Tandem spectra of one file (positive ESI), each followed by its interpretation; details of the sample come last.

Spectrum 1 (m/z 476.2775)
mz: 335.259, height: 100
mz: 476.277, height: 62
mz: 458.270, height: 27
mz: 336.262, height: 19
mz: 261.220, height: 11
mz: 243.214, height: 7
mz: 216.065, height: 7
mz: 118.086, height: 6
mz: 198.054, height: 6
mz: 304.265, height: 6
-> Level 3: LPE 18:3 | C23H42NO7P | [M+H]+. Retention time: 7.2 min.
Peaks:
  118.086 = C5H12NO2+
  216.065 = C12H10NO3+
  335.259 = C21H35O3+ (loss of C2H8NO4P)
  476.277 = C23H43NO7P+ precursor

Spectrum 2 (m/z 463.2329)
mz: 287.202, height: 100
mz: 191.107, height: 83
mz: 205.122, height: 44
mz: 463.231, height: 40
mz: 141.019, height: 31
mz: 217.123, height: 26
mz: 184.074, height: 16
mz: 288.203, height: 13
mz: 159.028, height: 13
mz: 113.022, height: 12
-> Composition C25H35O8+; not identified further. Confidence 0.98. Retention time: 6.4 min.
Peaks:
  141.019 = C6H5O4+
  159.028 = C6H7O5+
  191.107 = C12H15O2+
  205.122 = C13H17O2+
  217.123 = C14H17O2+
  287.202 = C19H27O2+ (loss of C6H8O6)
  463.231 = C25H35O8+ precursor

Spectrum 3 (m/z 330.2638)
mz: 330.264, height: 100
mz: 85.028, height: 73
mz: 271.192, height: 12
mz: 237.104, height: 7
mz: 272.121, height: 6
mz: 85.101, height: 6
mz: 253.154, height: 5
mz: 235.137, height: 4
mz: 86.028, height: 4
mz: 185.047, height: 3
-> Composition C18H36NO4+; not identified further. Likely class: Fatty Acyls. Confidence 0.93. Retention time: 5.9 min.
Peaks:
  85.028 = C4H5O2+
  85.101 = C6H13+
  271.192 = C15H27O4+ (loss of C3H9N)
  330.264 = C18H36NO4+ precursor

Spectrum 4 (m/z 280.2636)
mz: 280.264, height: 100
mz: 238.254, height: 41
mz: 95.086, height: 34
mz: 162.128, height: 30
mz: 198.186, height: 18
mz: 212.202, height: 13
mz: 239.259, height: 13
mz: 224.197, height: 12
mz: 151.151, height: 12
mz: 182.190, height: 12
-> Composition C18H34NO+; not identified further. Confidence 0.94. Retention time: 5.8 min.
Peaks:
  95.086 = C7H11+ (loss of C11H23NO)
  182.190 = C12H24N+ (loss of C6H10O)
  198.186 = C12H24NO+ (loss of C6H10)
  212.202 = C13H26NO+ (loss of C5H8)
  238.254 = C16H32N+ (loss of C2H2O)
  280.264 = C18H34NO+ precursor

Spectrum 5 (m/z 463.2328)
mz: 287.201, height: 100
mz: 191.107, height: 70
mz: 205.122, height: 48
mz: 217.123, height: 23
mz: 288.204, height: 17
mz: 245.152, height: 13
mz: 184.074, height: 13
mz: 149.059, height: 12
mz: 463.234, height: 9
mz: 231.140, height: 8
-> Composition C25H35O8+; not identified further. Confidence 0.97. Retention time: 7.0 min.
Peaks:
  149.059 = C9H9O2+
  191.107 = C12H15O2+
  205.122 = C13H17O2+
  217.123 = C14H17O2+
  287.201 = C19H27O2+ (loss of C6H8O6)
  463.234 = C25H35O8+ precursor

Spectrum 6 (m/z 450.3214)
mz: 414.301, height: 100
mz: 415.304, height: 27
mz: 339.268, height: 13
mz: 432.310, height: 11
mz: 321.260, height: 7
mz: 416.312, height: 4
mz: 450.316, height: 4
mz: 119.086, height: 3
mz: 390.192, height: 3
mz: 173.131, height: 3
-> [M+H]+ of C26H43NO5: Glycoursodeoxycholic acid, CC(CCC(=O)NCC(=O)O)C1CCC2C3C(O)CC4CC(O)CCC4(C)C3CCC12C, or an isomer much like it. Likely class: Steroids and steroid derivatives. Confidence 0.96. Retention time: 6.3 min.
Peaks:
  339.268 = C24H35O+ (loss of C2H9NO4)
  414.301 = C26H40NO3+ (loss of 2 H2O)
  432.310 = C26H42NO4+ (loss of H2O)

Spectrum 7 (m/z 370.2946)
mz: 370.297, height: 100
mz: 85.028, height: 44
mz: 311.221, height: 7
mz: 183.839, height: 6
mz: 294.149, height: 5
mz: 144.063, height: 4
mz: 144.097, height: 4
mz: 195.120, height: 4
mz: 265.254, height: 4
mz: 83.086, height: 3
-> Composition C21H40NO4+; not identified further. Confidence 0.96. Retention time: 7.0 min.
Peaks:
  83.086 = C6H11+
  85.028 = C4H5O2+
  265.254 = C18H33O+ (loss of C3H7NO3)
  311.221 = C18H31O4+ (loss of C3H9N)
  370.297 = C21H40NO4+ precursor

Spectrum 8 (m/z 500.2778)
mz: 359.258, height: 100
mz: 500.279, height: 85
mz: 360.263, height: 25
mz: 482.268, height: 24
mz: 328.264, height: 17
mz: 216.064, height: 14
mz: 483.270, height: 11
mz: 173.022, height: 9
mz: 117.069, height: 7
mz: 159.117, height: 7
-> LPE 20:5, C25H42NO7P, [M+H]+; lysophosphatidylethanolamine by its class-specific fragments. Retention time: 7.2 min.
Peaks:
  117.069 = C9H9+
  159.117 = C12H15+
  328.264 = C22H34NO+ (loss of C3H9O6P)
  359.258 = C23H35O3+ (loss of C2H8NO4P)
  482.268 = C25H41NO6P+ (loss of H2O)
  500.279 = C25H43NO7P+ precursor

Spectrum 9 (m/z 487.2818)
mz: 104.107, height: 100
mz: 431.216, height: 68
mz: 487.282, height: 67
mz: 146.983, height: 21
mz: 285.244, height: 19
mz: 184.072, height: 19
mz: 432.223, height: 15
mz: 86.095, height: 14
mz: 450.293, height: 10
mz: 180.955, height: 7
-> No annotation. Retention time: 7.1 min.

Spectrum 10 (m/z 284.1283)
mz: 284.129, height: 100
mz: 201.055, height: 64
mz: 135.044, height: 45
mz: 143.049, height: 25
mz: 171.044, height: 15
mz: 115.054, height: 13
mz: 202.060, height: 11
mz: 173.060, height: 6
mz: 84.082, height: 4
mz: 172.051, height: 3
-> Composition C17H18NO3+; not identified further. Likely class: Benzodioxoles. Confidence 1.00. Retention time: 6.9 min.
Peaks:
  115.054 = C9H7+ (loss of C8H11NO3)
  135.044 = C8H7O2+ (loss of C9H11NO)
  143.049 = C10H7O+ (loss of C7H11NO2)
  171.044 = C11H7O2+ (loss of C6H11NO)
  173.060 = C11H9O2+ (loss of C6H9NO)
  201.055 = C12H9O3+ (loss of C5H9N)
  284.129 = C17H18NO3+ precursor

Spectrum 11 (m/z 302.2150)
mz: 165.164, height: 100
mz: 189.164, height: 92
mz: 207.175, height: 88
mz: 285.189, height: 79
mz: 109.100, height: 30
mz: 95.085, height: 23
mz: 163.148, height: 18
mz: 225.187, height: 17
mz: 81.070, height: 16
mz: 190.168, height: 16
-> Composition C16H32NO2S+; not identified further. Likely class: Fatty Acyls. Confidence 0.97. Retention time: 6.3 min.
Peaks:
  81.070 = C6H9+
  95.085 = C7H11+
  163.148 = C12H19+ (loss of C4H13NO2S)
  165.164 = C12H21+ (loss of C4H11NO2S)
  189.164 = C14H21+ (loss of C2H11NO2S)
  207.175 = C14H23O+ (loss of C2H9NOS)
  285.189 = C16H29O2S+ (loss of NH3)

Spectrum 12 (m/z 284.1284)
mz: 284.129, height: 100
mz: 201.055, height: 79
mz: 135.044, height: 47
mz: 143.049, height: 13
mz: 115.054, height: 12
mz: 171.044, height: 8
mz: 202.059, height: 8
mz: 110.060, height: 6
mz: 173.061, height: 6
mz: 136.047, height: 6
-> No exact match. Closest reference: Piperyline, O=C(C=CC=Cc1ccc2c(c1)OCO2)N1CCCC1 ([M+H]+ 272.1281), shifted by +12.0000 (+C). Ion C17H18NO3+, neutral C17H17NO3. Retention time: 6.9 min.
Peaks:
  110.060 = C6H8NO+ (loss of C11H10O2)
  115.054 = C9H7+ (loss of C8H11NO3)
  135.044 = C8H7O2+ (loss of C9H11NO)
  143.049 = C10H7O+ (loss of C7H11NO2)
  171.044 = C11H7O2+ (loss of C6H11NO)
  173.061 = C11H9O2+ (loss of C6H9NO)
  201.055 = C12H9O3+ (loss of C5H9N)
  284.129 = C17H18NO3+ precursor

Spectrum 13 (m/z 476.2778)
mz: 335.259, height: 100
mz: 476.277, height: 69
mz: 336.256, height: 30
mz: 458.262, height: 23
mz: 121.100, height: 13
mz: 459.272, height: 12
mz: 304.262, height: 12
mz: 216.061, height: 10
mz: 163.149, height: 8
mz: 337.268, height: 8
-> Composition C23H43NO7P+; not identified further. Likely class: Glycerophospholipids. Confidence 0.96. Retention time: 7.2 min.
Peaks:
  335.259 = C21H35O3+ (loss of C2H8NO4P)
  476.277 = C23H43NO7P+ precursor

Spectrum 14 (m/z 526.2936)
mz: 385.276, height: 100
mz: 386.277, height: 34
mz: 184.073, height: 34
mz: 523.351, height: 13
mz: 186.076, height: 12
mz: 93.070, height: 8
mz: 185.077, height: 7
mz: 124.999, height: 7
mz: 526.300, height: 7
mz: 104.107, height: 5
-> Composition C27H45NO7P+; not identified further. Likely class: Glycerophospholipids. Confidence 0.99. Retention time: 7.5 min.
Peaks:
  93.070 = C7H9+
  104.107 = C5H14NO+
  184.073 = C5H15NO4P+
  186.076 = C8H12NO4+
  385.276 = C25H37O3+ (loss of C2H8NO4P)

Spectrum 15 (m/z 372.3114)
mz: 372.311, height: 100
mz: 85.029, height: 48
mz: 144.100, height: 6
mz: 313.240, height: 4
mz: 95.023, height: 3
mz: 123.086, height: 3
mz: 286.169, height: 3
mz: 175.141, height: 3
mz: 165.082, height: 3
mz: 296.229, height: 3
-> Composition C21H42NO4+; not identified further. Likely class: Fatty Acyls. Confidence 0.97. Retention time: 7.4 min.
Peaks:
  85.029 = C4H5O2+
  372.311 = C21H42NO4+ precursor

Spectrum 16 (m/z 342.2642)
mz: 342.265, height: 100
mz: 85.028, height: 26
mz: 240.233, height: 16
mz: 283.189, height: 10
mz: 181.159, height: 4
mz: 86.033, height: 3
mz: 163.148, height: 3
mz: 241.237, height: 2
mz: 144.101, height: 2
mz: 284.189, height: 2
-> [M+H]+ of CAR 12:1, C19H35NO4 (rule-based lipid annotation). Retention time: 6.0 min.
Peaks:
  85.028 = C4H5O2+
  144.101 = C7H14NO2+ (loss of C12H22O2)
  163.148 = C12H19+ (loss of C7H17NO4)
  181.159 = C12H21O+ (loss of C7H15NO3)
  240.233 = C15H30NO+ (loss of C4H6O3)
  342.265 = C19H36NO4+ precursor

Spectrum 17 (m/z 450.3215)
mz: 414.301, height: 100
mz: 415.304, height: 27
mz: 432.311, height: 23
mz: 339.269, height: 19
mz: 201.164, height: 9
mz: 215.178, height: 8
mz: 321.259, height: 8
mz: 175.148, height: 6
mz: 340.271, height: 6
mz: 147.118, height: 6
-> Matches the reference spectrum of Glycoursodeoxycholic acid. Formula C26H43NO5, ion [M+H]+, structure CC(CCC(=O)NCC(=O)O)C1CCC2C3C(O)CC4CC(O)CCC4(C)C3CCC12C. (Steroids and steroid derivatives). Retention time: 6.2 min.
Peaks:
  147.118 = C11H15+
  175.148 = C13H19+
  201.164 = C15H21+
  321.259 = C24H33+ (loss of C2H11NO5)
  339.269 = C24H35O+ (loss of C2H9NO4)
  414.301 = C26H40NO3+ (loss of 2 H2O)
  432.311 = C26H42NO4+ (loss of H2O)

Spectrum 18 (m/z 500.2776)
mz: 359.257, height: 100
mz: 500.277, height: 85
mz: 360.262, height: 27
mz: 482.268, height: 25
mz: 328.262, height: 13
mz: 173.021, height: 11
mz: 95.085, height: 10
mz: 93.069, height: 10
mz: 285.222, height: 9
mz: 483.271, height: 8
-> Composition C25H43NO7P+; not identified further. Likely class: Glycerophospholipids. Confidence 0.99. Retention time: 7.2 min.
Peaks:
  93.069 = C7H9+
  173.021 = C3H10O6P+
  285.222 = C20H29O+
  359.257 = C23H35O3+ (loss of C2H8NO4P)
  482.268 = C25H41NO6P+ (loss of H2O)
  500.277 = C25H43NO7P+ precursor

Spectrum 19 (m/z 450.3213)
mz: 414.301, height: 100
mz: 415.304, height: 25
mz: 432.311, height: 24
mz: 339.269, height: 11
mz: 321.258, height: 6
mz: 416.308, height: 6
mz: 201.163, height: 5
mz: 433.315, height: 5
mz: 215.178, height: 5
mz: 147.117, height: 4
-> Level 2: Glycoursodeoxycholic acid | C26H43NO5 | [M+H]+ | CC(CCC(=O)NCC(=O)O)C1CCC2C3C(O)CC4CC(O)CCC4(C)C3CCC12C. Compound class: Lipids and lipid-like molecules > Steroids and steroid derivatives. Retention time: 6.2 min.
Peaks:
  147.117 = C11H15+
  201.163 = C15H21+
  321.258 = C24H33+ (loss of C2H11NO5)
  339.269 = C24H35O+ (loss of C2H9NO4)
  414.301 = C26H40NO3+ (loss of 2 H2O)
  432.311 = C26H42NO4+ (loss of H2O)

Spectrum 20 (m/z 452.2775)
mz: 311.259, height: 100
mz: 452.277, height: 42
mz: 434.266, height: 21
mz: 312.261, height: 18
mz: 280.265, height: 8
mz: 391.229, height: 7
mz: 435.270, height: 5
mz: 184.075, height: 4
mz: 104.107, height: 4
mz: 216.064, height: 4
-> lysophosphatidylethanolamine; LPE 16:1; C21H42NO7P; [M+H]+. Retention time: 7.2 min.
Peaks:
  280.265 = C18H34NO+ (loss of C3H9O6P)
  311.259 = C19H35O3+ (loss of C2H8NO4P)
  434.266 = C21H41NO6P+ (loss of H2O)
  452.277 = C21H43NO7P+ precursor

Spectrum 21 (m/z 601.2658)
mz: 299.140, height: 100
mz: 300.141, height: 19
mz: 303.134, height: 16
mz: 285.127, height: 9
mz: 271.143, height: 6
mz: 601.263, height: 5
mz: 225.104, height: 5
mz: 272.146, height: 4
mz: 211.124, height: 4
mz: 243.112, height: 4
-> Composition C33H37N4O7+; not identified further. Likely class: Tetrapyrroles and derivatives. Confidence 0.95. Retention time: 6.0 min.
Peaks:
  271.143 = C16H19N2O2+
  285.127 = C21H17O+
  299.140 = C17H19N2O3+
  303.134 = C16H19N2O4+

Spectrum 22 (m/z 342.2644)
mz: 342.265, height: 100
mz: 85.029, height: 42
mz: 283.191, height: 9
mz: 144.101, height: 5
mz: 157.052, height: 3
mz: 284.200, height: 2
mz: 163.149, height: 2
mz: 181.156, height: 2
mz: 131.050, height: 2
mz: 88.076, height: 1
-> [M+H]+ of CAR 12:1, C19H35NO4 (rule-based lipid annotation). Double-bond position and branching are not determined. Retention time: 6.1 min.
Peaks:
  85.029 = C4H5O2+
  131.050 = C9H7O+
  163.149 = C12H19+ (loss of C7H17NO4)
  283.191 = C16H27O4+ (loss of C3H9N)
  342.265 = C19H36NO4+ precursor

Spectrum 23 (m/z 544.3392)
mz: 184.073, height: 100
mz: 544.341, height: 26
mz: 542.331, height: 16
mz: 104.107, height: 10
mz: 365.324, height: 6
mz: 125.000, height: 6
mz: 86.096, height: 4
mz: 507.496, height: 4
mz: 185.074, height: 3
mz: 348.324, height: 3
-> [M+H]+ of LPC 20:4, C28H50NO7P (rule-based lipid annotation). The chain is known only by its carbons and double bonds. Retention time: 7.4 min.
Peaks:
  104.107 = C5H14NO+
  125.000 = C2H6O4P+
  184.073 = C5H15NO4P+
  544.341 = C28H51NO7P+ precursor

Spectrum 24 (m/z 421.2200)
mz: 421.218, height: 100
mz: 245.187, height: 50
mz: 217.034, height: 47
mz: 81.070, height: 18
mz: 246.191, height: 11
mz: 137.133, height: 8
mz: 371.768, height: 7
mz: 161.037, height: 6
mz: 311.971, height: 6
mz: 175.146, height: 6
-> Composition C21H34NaO7+; not identified further. Confidence 0.95. Retention time: 6.7 min.
Peaks:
  81.070 = C6H9+
  137.133 = C10H17+
  217.034 = C8H9O7+
  245.187 = C15H26NaO+ (loss of C6H8O6)
  421.218 = C21H34NaO7+ precursor
Possible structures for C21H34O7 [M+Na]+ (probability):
  CC(C)=CCCC(C)=CCCC(C)=CCOC1OC(C(=O)O)C(O)C(O)C1O: 0.21
  CC1=CC2C(C(C)C)CCC(C)(OC3OC(C(=O)O)C(O)C(O)C3O)C2CC1: 0.14
  none of these: 0.65

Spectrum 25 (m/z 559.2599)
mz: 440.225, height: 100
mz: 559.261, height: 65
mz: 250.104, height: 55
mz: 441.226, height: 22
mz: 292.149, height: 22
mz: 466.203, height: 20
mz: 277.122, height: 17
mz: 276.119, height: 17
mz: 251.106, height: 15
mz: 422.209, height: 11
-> Ion C33H36FN2O5+, likely [M+H]+ of C33H35FN2O5; structure open. Likely class: Pyrroles. Confidence 0.97. Retention time: 7.0 min.
Peaks:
  250.104 = C17H13FN+
  276.119 = C19H15FN+
  277.122 = C19H17O2+
  422.209 = C26H30O5+•
  559.261 = C33H36FN2O5+ precursor

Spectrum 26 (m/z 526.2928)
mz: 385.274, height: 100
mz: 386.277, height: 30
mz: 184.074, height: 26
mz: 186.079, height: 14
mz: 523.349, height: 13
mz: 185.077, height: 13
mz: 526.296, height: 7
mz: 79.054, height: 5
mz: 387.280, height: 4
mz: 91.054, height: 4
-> Composition C27H45NO7P+; not identified further. Likely class: Glycerophospholipids. Confidence 0.99. Retention time: 7.5 min.
Peaks:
  79.054 = C6H7+
  184.074 = C5H15NO4P+
  385.274 = C25H37O3+ (loss of C2H8NO4P)
  526.296 = C27H45NO7P+ precursor

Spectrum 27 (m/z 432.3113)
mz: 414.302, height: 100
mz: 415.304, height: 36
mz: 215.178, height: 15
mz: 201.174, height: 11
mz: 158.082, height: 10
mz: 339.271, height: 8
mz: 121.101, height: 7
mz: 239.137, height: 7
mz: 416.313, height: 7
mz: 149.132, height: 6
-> Composition C26H42NO4+; not identified further. Confidence 1.00. Retention time: 6.2 min.
Peaks:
  121.101 = C9H13+
  149.132 = C11H17+
  414.302 = C26H40NO3+ (loss of H2O)

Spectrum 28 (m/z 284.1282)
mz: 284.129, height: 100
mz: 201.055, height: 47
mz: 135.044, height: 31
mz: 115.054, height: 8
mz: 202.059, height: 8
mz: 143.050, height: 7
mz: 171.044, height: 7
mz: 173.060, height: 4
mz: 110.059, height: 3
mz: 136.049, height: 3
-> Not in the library, but it fragments like Piperyline (O=C(C=CC=Cc1ccc2c(c1)OCO2)N1CCCC1) offset by +12.0000 = +C. Likely C17H17NO3, observed as [M+H]+. Retention time: 6.9 min.
Peaks:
  115.054 = C9H7+ (loss of C8H11NO3)
  135.044 = C8H7O2+ (loss of C9H11NO)
  143.050 = C10H7O+ (loss of C7H11NO2)
  171.044 = C11H7O2+ (loss of C6H11NO)
  173.060 = C11H9O2+ (loss of C6H9NO)
  201.055 = C12H9O3+ (loss of C5H9N)
  284.129 = C17H18NO3+ precursor

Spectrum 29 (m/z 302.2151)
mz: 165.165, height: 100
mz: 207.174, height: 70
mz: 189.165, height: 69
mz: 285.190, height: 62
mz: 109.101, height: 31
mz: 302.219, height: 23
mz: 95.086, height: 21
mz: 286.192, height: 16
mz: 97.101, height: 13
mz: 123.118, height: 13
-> Composition C16H32NO2S+; not identified further. Likely class: Fatty Acyls. Confidence 0.97. Retention time: 6.3 min.
Peaks:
  95.086 = C7H11+
  97.101 = C7H13+
  109.101 = C8H13+ (loss of C8H19NO2S)
  123.118 = C9H15+ (loss of C7H17NO2S)
  165.165 = C12H21+ (loss of C4H11NO2S)
  189.165 = C14H21+ (loss of C2H11NO2S)
  207.174 = C14H23O+ (loss of C2H9NOS)

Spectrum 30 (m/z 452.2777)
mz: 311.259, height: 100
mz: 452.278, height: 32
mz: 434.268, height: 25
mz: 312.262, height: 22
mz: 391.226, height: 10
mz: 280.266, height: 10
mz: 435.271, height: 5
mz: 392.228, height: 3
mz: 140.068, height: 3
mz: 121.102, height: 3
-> lysophosphatidylethanolamine; LPE 16:1; C21H42NO7P; [M+H]+. Double-bond position and branching are not determined. Retention time: 7.3 min.
Peaks:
  311.259 = C19H35O3+ (loss of C2H8NO4P)
  391.226 = C19H36O6P+ (loss of C2H7NO)
  434.268 = C21H41NO6P+ (loss of H2O)
  452.278 = C21H43NO7P+ precursor

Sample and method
Species: Homo sapiens
MS platform: maXis 4G
Preparation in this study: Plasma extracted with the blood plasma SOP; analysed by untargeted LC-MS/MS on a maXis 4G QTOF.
Material: blood plasma
Clinical group: healthy
Title: Nobel twin study blood plasma
Accession: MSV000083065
